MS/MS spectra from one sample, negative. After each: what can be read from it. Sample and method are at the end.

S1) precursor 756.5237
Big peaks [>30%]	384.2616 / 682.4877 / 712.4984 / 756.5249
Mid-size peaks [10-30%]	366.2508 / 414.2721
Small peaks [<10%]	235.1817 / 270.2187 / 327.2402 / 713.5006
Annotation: Composition C37H70N7O9-; not identified further. Estimated probability 0.95.
Annotated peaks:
m/z 756.5249 precursor
m/z 712.4984 C35H66N7O8- (loss of C2H4O)
m/z 682.4877 C34H64N7O7- (loss of C3H6O2)
m/z 384.2616 C18H34N5O4-
m/z 327.2402 C16H31N4O3-
m/z 270.2187 C14H28N3O2-
m/z 235.1817 C14H23N2O-

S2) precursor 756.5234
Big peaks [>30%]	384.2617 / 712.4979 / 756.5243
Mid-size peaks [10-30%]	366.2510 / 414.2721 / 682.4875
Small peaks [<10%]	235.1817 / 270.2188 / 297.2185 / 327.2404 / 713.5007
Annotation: Composition C37H70N7O9-; not identified further. Estimated probability 0.95.
Annotated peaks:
m/z 756.5243 precursor
m/z 712.4979 C35H66N7O8- (loss of C2H4O)
m/z 682.4875 C34H64N7O7- (loss of C3H6O2)
m/z 384.2617 C18H34N5O4-
m/z 366.2510 C18H32N5O3-
m/z 327.2404 C16H31N4O3-
m/z 297.2185 C16H29N2O3-
m/z 270.2188 C14H28N3O2-
m/z 235.1817 C14H23N2O-

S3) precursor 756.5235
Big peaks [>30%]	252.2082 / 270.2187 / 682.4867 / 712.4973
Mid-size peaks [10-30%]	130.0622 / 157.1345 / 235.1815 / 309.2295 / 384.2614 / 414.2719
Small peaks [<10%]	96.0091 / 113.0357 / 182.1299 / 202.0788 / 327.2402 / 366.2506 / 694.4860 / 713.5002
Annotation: Composition C37H70N7O9-; not identified further. Estimated probability 0.95.
Annotated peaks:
m/z 712.4973 C35H66N7O8- (loss of C2H4O)
m/z 694.4860 C35H64N7O7- (loss of C2H6O2)
m/z 682.4867 C34H64N7O7- (loss of C3H6O2)
m/z 327.2402 C16H31N4O3-
m/z 309.2295 C16H29N4O2-
m/z 270.2187 C14H28N3O2-
m/z 252.2082 C14H26N3O-
m/z 235.1815 C14H23N2O-
m/z 182.1299 C9H16N3O-
m/z 157.1345 C8H17N2O-
m/z 130.0622 C4H8N3O2-
m/z 113.0357 C4H5N2O2-
m/z 96.0091 C4H2NO2-

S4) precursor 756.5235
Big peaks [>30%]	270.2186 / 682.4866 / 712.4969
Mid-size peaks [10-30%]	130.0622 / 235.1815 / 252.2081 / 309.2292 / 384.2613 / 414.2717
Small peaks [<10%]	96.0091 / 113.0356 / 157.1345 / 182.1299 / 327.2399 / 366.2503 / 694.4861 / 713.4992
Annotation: Composition C37H70N7O9-; not identified further. Estimated probability 0.95.
Annotated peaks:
m/z 712.4969 C35H66N7O8- (loss of C2H4O)
m/z 694.4861 C35H64N7O7- (loss of C2H6O2)
m/z 682.4866 C34H64N7O7- (loss of C3H6O2)
m/z 327.2399 C16H31N4O3-
m/z 270.2186 C14H28N3O2-
m/z 252.2081 C14H26N3O-
m/z 235.1815 C14H23N2O-
m/z 182.1299 C9H16N3O-
m/z 157.1345 C8H17N2O-
m/z 130.0622 C4H8N3O2-
m/z 113.0356 C4H5N2O2-
m/z 96.0091 C4H2NO2-

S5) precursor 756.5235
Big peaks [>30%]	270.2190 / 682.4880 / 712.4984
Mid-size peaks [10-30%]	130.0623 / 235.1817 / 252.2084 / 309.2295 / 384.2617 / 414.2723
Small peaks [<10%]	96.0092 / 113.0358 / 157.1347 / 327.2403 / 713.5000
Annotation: Composition C37H70N7O9-; not identified further. Estimated probability 0.95.
Annotated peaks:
m/z 712.4984 C35H66N7O8- (loss of C2H4O)
m/z 682.4880 C34H64N7O7- (loss of C3H6O2)
m/z 414.2723 C19H36N5O5-
m/z 384.2617 C18H34N5O4-
m/z 327.2403 C16H31N4O3-
m/z 309.2295 C16H29N4O2-
m/z 270.2190 C14H28N3O2-
m/z 252.2084 C14H26N3O-
m/z 235.1817 C14H23N2O-
m/z 157.1347 C8H17N2O-
m/z 130.0623 C4H8N3O2-
m/z 113.0358 C4H5N2O2-
m/z 96.0092 C4H2NO2-

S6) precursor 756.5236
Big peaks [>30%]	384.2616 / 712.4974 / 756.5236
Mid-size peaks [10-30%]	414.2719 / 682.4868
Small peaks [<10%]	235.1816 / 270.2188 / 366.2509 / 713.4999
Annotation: Composition C37H70N7O9-; not identified further. Estimated probability 0.95.
Annotated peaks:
m/z 756.5236 precursor
m/z 712.4974 C35H66N7O8- (loss of C2H4O)
m/z 682.4868 C34H64N7O7- (loss of C3H6O2)
m/z 384.2616 C18H34N5O4-
m/z 366.2509 C18H32N5O3-
m/z 270.2188 C14H28N3O2-
m/z 235.1816 C14H23N2O-

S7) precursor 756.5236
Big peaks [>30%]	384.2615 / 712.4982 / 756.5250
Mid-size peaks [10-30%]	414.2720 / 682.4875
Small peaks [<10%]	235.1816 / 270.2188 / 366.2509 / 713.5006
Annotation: Composition C37H70N7O9-; not identified further. Estimated probability 0.95.
Annotated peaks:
m/z 756.5250 precursor
m/z 712.4982 C35H66N7O8- (loss of C2H4O)
m/z 682.4875 C34H64N7O7- (loss of C3H6O2)
m/z 384.2615 C18H34N5O4-
m/z 366.2509 C18H32N5O3-
m/z 270.2188 C14H28N3O2-
m/z 235.1816 C14H23N2O-

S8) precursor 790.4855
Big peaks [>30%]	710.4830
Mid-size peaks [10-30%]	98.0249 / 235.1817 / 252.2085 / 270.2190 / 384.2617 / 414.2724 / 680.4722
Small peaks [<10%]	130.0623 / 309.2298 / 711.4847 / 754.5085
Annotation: No confident match or formula.

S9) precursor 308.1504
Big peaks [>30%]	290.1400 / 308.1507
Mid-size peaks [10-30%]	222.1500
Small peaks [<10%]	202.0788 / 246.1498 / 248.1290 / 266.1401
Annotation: C16H22NO5-; most likely C16H23NO5 as [M-H]-. No structure assigned. Estimated probability 0.98.
Annotated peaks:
m/z 308.1507 precursor
m/z 290.1400 C16H20NO4- (loss of H2O)
m/z 266.1401 C14H20NO4- (loss of C2H2O)
m/z 248.1290 C14H18NO3- (loss of C2H4O2)
m/z 246.1498 C15H20NO2- (loss of CH2O3)
m/z 222.1500 C13H20NO2- (loss of C3H2O3)

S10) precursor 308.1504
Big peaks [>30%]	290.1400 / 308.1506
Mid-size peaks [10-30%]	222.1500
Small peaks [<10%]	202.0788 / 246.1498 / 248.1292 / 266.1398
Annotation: C16H22NO5-; most likely C16H23NO5 as [M-H]-. No structure assigned. Estimated probability 0.98.
Annotated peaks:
m/z 308.1506 precursor
m/z 290.1400 C16H20NO4- (loss of H2O)
m/z 266.1398 C14H20NO4- (loss of C2H2O)
m/z 248.1292 C14H18NO3- (loss of C2H4O2)
m/z 246.1498 C15H20NO2- (loss of CH2O3)
m/z 222.1500 C13H20NO2- (loss of C3H2O3)

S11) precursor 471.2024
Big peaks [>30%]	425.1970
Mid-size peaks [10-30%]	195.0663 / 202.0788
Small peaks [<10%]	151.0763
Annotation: Composition C26H31O8-; not identified further. Estimated probability 1.00.
Annotated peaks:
m/z 425.1970 C25H29O6- (loss of CH2O2)
m/z 195.0663 C10H11O4-
m/z 151.0763 C9H11O2-

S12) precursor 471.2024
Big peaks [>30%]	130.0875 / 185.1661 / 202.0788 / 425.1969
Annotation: Composition C26H31O8-; not identified further. Estimated probability 0.92.
Annotated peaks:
m/z 425.1969 C25H29O6- (loss of CH2O2)

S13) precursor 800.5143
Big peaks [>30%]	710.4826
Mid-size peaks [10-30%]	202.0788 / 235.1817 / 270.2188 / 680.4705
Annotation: No annotation.

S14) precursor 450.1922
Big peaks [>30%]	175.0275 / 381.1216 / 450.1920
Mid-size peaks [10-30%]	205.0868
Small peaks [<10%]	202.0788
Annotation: Best ion formula, uncertain: C26H28NO6-. Estimated probability 0.68.
Annotated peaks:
m/z 450.1920 precursor
m/z 381.1216 C21H19NO6-•
m/z 205.0868 C12H13O3-
m/z 175.0275 C9H5NO3-•

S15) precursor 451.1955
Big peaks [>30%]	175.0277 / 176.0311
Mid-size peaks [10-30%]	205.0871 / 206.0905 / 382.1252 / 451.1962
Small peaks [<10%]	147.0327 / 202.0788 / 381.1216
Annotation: Unassigned.

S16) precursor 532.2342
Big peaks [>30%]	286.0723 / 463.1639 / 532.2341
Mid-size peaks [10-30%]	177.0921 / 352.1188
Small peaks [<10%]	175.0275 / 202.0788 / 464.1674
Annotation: Best ion formula, uncertain: C31H34NO7-. Estimated probability 0.76.
Annotated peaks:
m/z 532.2341 precursor
m/z 463.1639 C26H25NO7-•
m/z 352.1188 C20H18NO5-
m/z 286.0723 C15H12NO5-
m/z 177.0921 C11H13O2-

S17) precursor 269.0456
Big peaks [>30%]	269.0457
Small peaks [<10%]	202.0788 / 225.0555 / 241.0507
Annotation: C15H9O5-; most likely C15H10O5 as [M-H]-. No structure assigned. Estimated probability 0.96.
Annotated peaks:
m/z 269.0457 precursor
m/z 241.0507 C14H9O4- (loss of CO)
m/z 225.0555 C14H9O3- (loss of CO2)
Chance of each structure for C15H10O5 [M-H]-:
0.15 Emodin, Cc1cc(O)c2c(c1)C(=O)c1cc(O)cc(O)c1C2=O
0.05 Thunberginol F, O=C1OC(=Cc2ccc(O)c(O)c2)c2cccc(O)c21
0.04 3,5-dihydroxy-2-(4-hydroxyphenyl)chromen-7-one, O=c1cc2oc(-c3ccc(O)cc3)c(O)cc-2c(O)c1
0.04 Rheinanthrone, O=C(O)c1cc(O)c2c(c1)Cc1cccc(O)c1C2=O
0.72 none of these

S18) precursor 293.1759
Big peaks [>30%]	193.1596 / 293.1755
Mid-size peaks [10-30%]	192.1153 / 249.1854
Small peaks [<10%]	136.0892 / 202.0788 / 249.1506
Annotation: Composition C17H25O4-; not identified further. Estimated probability 0.99.
Annotated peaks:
m/z 293.1755 precursor
m/z 249.1854 C16H25O2- (loss of CO2)
m/z 249.1506 C15H21O3- (loss of C2H4O)
m/z 193.1596 C13H21O-
m/z 192.1153 C12H16O2-•
m/z 136.0892 C9H12O-•

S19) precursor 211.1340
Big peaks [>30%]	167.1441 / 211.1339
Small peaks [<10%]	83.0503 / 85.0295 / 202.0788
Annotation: C12H19O3-; most likely C12H20O3 as [M-H]-. No structure assigned. Estimated probability 0.99.
Annotated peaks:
m/z 211.1339 precursor
m/z 167.1441 C11H19O- (loss of CO2)
m/z 85.0295 C4H5O2-
m/z 83.0503 C5H7O-

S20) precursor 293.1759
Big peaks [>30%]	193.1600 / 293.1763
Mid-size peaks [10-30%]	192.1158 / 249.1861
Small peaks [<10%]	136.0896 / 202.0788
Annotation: Composition C17H25O4-; not identified further. Estimated probability 0.99.
Annotated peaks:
m/z 293.1763 precursor
m/z 249.1861 C16H25O2- (loss of CO2)
m/z 193.1600 C13H21O-
m/z 192.1158 C12H16O2-•
m/z 136.0896 C9H12O-•

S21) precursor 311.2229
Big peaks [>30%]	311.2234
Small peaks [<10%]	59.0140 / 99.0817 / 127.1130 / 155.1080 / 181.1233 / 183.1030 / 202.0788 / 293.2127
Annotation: Composition C18H31O4-; not identified further. Estimated probability 1.00.
Annotated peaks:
m/z 311.2234 precursor
m/z 293.2127 C18H29O3- (loss of H2O)
m/z 183.1030 C10H15O3-
m/z 181.1233 C11H17O2-
m/z 155.1080 C9H15O2-
m/z 127.1130 C8H15O-
m/z 99.0817 C6H11O-
m/z 59.0140 C2H3O2-

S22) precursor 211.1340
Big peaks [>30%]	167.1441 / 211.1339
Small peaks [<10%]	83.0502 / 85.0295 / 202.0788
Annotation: C12H19O3-; most likely C12H20O3 as [M-H]-. No structure assigned. Estimated probability 0.99.
Annotated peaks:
m/z 211.1339 precursor
m/z 167.1441 C11H19O- (loss of CO2)
m/z 85.0295 C4H5O2-
m/z 83.0502 C5H7O-

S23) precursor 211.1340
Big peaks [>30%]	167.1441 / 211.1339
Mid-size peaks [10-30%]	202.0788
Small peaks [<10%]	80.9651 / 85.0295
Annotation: C12H19O3-; most likely C12H20O3 as [M-H]-. No structure assigned. Estimated probability 0.99.
Annotated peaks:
m/z 211.1339 precursor
m/z 167.1441 C11H19O- (loss of CO2)
m/z 85.0295 C4H5O2-

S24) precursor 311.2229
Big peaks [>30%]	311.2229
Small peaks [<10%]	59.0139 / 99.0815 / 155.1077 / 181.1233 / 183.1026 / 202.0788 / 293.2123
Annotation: Composition C18H31O4-; not identified further. Estimated probability 1.00.
Annotated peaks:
m/z 311.2229 precursor
m/z 293.2123 C18H29O3- (loss of H2O)
m/z 183.1026 C10H15O3-
m/z 181.1233 C11H17O2-
m/z 155.1077 C9H15O2-
m/z 99.0815 C6H11O-
m/z 59.0139 C2H3O2-

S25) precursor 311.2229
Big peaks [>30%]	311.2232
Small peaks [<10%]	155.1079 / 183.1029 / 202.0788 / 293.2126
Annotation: Composition C18H31O4-; not identified further. Class: Fatty Acyls. Estimated probability 1.00.
Annotated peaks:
m/z 311.2232 precursor
m/z 293.2126 C18H29O3- (loss of H2O)
m/z 183.1029 C10H15O3-
m/z 155.1079 C9H15O2-

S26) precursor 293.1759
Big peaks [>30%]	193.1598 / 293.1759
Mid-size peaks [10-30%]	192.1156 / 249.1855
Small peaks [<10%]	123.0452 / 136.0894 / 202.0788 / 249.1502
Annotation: Composition C17H25O4-; not identified further. Estimated probability 0.99.
Annotated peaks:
m/z 293.1759 precursor
m/z 249.1855 C16H25O2- (loss of CO2)
m/z 249.1502 C15H21O3- (loss of C2H4O)
m/z 193.1598 C13H21O-
m/z 192.1156 C12H16O2-•
m/z 136.0894 C9H12O-•
m/z 123.0452 C7H7O2-

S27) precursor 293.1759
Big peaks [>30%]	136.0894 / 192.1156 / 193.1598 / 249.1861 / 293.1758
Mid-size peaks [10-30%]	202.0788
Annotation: C17H25O4-; most likely C17H26O4 as [M-H]-. No structure assigned. Estimated probability 0.98.
Annotated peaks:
m/z 293.1758 precursor
m/z 249.1861 C16H25O2- (loss of CO2)
m/z 193.1598 C13H21O-
m/z 192.1156 C12H16O2-•
m/z 136.0894 C9H12O-•

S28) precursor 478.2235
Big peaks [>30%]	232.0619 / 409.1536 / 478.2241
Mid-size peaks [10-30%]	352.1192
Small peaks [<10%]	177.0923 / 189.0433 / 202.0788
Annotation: Composition C28H32NO6-; not identified further. Estimated probability 0.98.
Annotated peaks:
m/z 478.2241 precursor
m/z 409.1536 C23H23NO6-•
m/z 352.1192 C20H18NO5-
m/z 232.0619 C12H10NO4-
m/z 177.0923 C11H13O2-

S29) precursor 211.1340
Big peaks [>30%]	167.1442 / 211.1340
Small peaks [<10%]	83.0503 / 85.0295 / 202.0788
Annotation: C12H19O3-; most likely C12H20O3 as [M-H]-. No structure assigned. Estimated probability 0.99.
Annotated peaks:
m/z 211.1340 precursor
m/z 167.1442 C11H19O- (loss of CO2)
m/z 85.0295 C4H5O2-
m/z 83.0503 C5H7O-
